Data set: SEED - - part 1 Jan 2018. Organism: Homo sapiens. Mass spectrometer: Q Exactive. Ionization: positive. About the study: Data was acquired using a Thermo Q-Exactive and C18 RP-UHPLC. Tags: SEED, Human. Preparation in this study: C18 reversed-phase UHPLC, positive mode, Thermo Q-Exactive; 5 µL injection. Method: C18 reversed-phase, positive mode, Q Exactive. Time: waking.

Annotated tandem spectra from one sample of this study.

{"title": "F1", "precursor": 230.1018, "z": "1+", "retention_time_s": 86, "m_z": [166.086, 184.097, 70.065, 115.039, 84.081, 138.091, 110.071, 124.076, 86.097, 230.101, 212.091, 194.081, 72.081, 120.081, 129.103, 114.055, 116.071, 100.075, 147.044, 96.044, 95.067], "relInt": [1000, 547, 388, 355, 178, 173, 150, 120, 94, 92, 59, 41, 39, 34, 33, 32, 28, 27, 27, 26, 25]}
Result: Likely formula C10H15NO5 ([M+H]+, ion C10H16NO5+). Class: Carboxylic acids and derivatives.
Candidates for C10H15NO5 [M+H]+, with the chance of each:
- 1-(4-carboxybutanoyl)pyrrolidine-2-carboxylic acid, O=C(O)CCCC(=O)N1CCCC1C(=O)O 36%
- none of these 64%
Peak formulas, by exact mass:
- 230.101: C10H16NO5+ (precursor)
- 212.091: C10H14NO4+ (loss of H2O)
- 194.081: C10H12NO3+ (loss of 2 H2O)
- 184.097: C9H14NO3+ (loss of CH2O2)
- 166.086: C9H12NO2+ (loss of CH2O2 + H2O)
- 138.091: C8H12NO+ (loss of C2H4O4)
- 124.076: C7H10NO+
- 115.039: C5H7O3+
- 86.097: C5H12N+
- 84.081: C5H10N+
- 70.065: C4H8N+

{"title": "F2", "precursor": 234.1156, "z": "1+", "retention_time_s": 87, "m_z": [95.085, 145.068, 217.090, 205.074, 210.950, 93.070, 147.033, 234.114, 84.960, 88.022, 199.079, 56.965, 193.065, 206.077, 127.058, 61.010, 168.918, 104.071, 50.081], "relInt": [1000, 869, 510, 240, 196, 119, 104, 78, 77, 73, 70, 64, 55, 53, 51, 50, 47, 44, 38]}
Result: The ion is C10H20NO3S+.
Peak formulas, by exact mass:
- 234.114: C10H20NO3S+ (precursor)
- 217.090: C10H17O3S+ (loss of NH3)
- 199.079: C10H15O2S+ (loss of H2O + NH3)
- 145.068: C7H13OS+ (loss of C3H7NO2)
- 127.058: C7H11S+
- 104.071: C4H10NO2+
- 95.085: C7H11+
- 93.070: C7H9+
- 88.022: C3H6NS+
- 61.010: C2H5S+

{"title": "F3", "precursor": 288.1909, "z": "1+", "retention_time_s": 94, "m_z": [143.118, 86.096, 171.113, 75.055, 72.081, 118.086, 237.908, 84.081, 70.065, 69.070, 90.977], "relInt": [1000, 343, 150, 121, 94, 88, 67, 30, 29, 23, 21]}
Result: Likely formula C13H25N3O4 ([M+H]+, ion C13H26N3O4+).
Candidates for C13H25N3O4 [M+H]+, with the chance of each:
- Gly-Ile-Val, CCC(C)C(NC(=O)CN)C(=O)NC(C(=O)O)C(C)C 23%
- Gly-Leu-Val, CC(C)CC(NC(=O)CN)C(=O)NC(C(=O)O)C(C)C 7%
- none of these 70%
Peak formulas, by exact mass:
- 171.113: C8H15N2O2+
- 143.118: C7H15N2O+
- 118.086: C5H12NO2+
- 86.096: C5H12N+
- 75.055: C2H7N2O+
- 72.081: C4H10N+
